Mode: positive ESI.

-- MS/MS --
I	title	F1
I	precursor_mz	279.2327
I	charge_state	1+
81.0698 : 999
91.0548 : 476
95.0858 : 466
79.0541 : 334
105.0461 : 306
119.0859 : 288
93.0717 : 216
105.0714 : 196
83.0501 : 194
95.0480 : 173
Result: The ion is C18H31O2+. Estimated probability 1.00. Observed at 4.1 min.
Peaks:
119.0859 = C9H11+
95.0858 = C7H11+
95.0480 = C6H7O+
91.0548 = C7H7+
83.0501 = C5H7O+
81.0698 = C6H9+
79.0541 = C6H7+

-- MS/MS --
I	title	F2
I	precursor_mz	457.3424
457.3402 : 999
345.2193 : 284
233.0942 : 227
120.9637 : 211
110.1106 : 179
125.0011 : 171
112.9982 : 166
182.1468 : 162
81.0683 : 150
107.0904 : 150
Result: Unassigned. Observed at 5.1 min.

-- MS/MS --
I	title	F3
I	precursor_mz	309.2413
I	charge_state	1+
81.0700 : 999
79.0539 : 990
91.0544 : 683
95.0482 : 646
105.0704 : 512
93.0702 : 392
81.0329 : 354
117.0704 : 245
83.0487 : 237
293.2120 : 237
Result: The ion is C19H33O3+. Likely class: Fatty Acyls. Estimated probability 1.00. Observed at 3.8 min.
Peaks:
293.2120 = C18H29O3+ (loss of CH4)
117.0704 = C9H9+
105.0704 = C8H9+
95.0482 = C6H7O+
93.0702 = C7H9+
91.0544 = C7H7+
83.0487 = C5H7O+
81.0700 = C6H9+
81.0329 = C5H5O+
79.0539 = C6H7+

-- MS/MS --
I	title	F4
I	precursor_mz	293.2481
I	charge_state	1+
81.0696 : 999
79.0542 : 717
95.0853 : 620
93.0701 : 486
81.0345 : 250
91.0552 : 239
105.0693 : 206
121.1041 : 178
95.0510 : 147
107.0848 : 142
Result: The ion is C19H33O2+. Estimated probability 0.99. Observed at 4.0 min.
Peaks:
107.0848 = C8H11+
105.0693 = C8H9+
95.0853 = C7H11+
93.0701 = C7H9+
91.0552 = C7H7+
81.0696 = C6H9+
81.0345 = C5H5O+
79.0542 = C6H7+

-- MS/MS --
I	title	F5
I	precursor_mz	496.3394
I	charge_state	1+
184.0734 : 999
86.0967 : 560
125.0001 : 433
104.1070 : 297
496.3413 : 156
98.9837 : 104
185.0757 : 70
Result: LPC 16:0, C24H50NO7P, [M+H]+; lysophosphatidylcholine by its class-specific fragments. Observed at 4.0 min.
Peaks:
496.3413 = C24H51NO7P+ (precursor)
184.0734 = C5H15NO4P+
125.0001 = C2H6O4P+
104.1070 = C5H14NO+
98.9837 = H4O4P+
86.0967 = C5H12N+

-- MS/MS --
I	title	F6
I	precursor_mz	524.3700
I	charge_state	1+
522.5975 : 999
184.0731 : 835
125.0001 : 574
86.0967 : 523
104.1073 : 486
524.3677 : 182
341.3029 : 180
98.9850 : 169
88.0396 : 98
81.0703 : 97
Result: Level 3: LPC 18:0 | C26H54NO7P | [M+H]+. Observed at 4.8 min.
Peaks:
524.3677 = C26H55NO7P+ (precursor)
341.3029 = C21H41O3+
184.0731 = C5H15NO4P+
125.0001 = C2H6O4P+
104.1073 = C5H14NO+
98.9850 = H4O4P+
88.0396 = C3H6NO2+
86.0967 = C5H12N+
81.0703 = C6H9+

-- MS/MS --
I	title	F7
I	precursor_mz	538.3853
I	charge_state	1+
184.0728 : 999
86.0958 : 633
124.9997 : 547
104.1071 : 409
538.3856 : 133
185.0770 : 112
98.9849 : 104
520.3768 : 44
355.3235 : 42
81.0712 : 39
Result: Lipid: LPC 19:0 (C27H56NO7P, [M+H]+). Observed at 3.8 min.
Peaks:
538.3856 = C27H57NO7P+ (precursor)
520.3768 = C27H55NO6P+ (loss of H2O)
184.0728 = C5H15NO4P+
124.9997 = C2H6O4P+
104.1071 = C5H14NO+
98.9849 = H4O4P+
86.0958 = C5H12N+

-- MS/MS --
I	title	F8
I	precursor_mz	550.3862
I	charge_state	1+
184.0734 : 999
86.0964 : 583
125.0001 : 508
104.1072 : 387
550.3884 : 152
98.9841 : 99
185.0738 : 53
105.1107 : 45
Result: Lipid: LPC 20:1 (C28H56NO7P, [M+H]+). Observed at 3.8 min.
Peaks:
550.3884 = C28H57NO7P+ (precursor)
184.0734 = C5H15NO4P+
125.0001 = C2H6O4P+
104.1072 = C5H14NO+
98.9841 = H4O4P+
86.0964 = C5H12N+

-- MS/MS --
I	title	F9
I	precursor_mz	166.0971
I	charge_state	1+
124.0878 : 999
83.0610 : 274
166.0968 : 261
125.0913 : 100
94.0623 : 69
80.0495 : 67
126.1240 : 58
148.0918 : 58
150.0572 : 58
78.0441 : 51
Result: Ion C8H12N3O+, likely [M+H]+ of C8H11N3O; structure open. Estimated probability 0.95. Observed at 5.0 min.
Peaks:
166.0968 = C8H12N3O+ (precursor)
124.0878 = C6H10N3+ (loss of C2H2O)
83.0610 = C4H7N2+ (loss of C4H5NO)
80.0495 = C5H6N+ (loss of C3H6N2O)

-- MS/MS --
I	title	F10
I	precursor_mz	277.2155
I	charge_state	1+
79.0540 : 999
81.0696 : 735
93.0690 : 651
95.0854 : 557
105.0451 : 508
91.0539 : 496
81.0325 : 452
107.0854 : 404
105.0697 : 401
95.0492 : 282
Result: The ion is C18H29O2+. Estimated probability 1.00. Observed at 4.0 min.
Peaks:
107.0854 = C8H11+
105.0697 = C8H9+
95.0854 = C7H11+
95.0492 = C6H7O+
93.0690 = C7H9+
91.0539 = C7H7+
81.0696 = C6H9+
81.0325 = C5H5O+
79.0540 = C6H7+

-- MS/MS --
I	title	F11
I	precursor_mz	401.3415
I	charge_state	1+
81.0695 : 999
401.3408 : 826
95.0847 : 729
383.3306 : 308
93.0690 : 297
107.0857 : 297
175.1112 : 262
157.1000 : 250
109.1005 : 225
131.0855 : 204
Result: Ion C27H45O2+, likely [M+H]+ of C27H44O2; structure open. Likely class: Steroids and steroid derivatives. Estimated probability 0.99. Observed at 4.3 min.
Peaks:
401.3408 = C27H45O2+ (precursor)
383.3306 = C27H43O+ (loss of H2O)
175.1112 = C12H15O+
157.1000 = C12H13+
131.0855 = C10H11+
109.1005 = C8H13+
107.0857 = C8H11+
95.0847 = C7H11+
93.0690 = C7H9+
81.0695 = C6H9+
Possible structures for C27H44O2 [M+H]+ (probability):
7-Oxocholesterol, CC(C)CCCC(C)C1CCC2C3C(=O)C=C4CC(O)CCC4(C)C3CCC12C, p=0.20
CC(C)CCCC(C)C1CCC2C3CCC4C(O)C(=O)C=CC4(C)C3CCC12C, p=0.16
alfacalcidol, C=C1C(=CC=C2CCCC3(C)C2CCC3C(C)CCCC(C)C)CC(O)CC1O, p=0.06
CCCCCCCCC1CCC2C3C(=O)C=C4CC(O)CCC4(C)C3CCC12C, p=0.06
not listed, p=0.52

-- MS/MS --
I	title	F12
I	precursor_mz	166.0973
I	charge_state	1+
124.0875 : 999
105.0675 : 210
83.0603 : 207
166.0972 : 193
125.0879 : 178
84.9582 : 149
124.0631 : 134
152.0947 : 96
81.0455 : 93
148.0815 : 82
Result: Ion C8H12N3O+, likely [M+H]+ of C8H11N3O; structure open. Likely class: Organonitrogen compounds. Estimated probability 0.90. Observed at 4.5 min.
Peaks:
166.0972 = C8H12N3O+ (precursor)
124.0875 = C6H10N3+ (loss of C2H2O)
83.0603 = C4H7N2+ (loss of C4H5NO)
81.0455 = C4H5N2+ (loss of C4H7NO)

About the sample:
Organism or sample type: Mus musculus
Instrument: maXis
Preparation in this study: Two-step extraction: 50% methanol then 3:1 dichloromethane:methanol. Kinetex C8 50x2.1 mm column, water and acetonitrile with 0.1% formic acid, maXis QTOF mass spectrometer.
Sample: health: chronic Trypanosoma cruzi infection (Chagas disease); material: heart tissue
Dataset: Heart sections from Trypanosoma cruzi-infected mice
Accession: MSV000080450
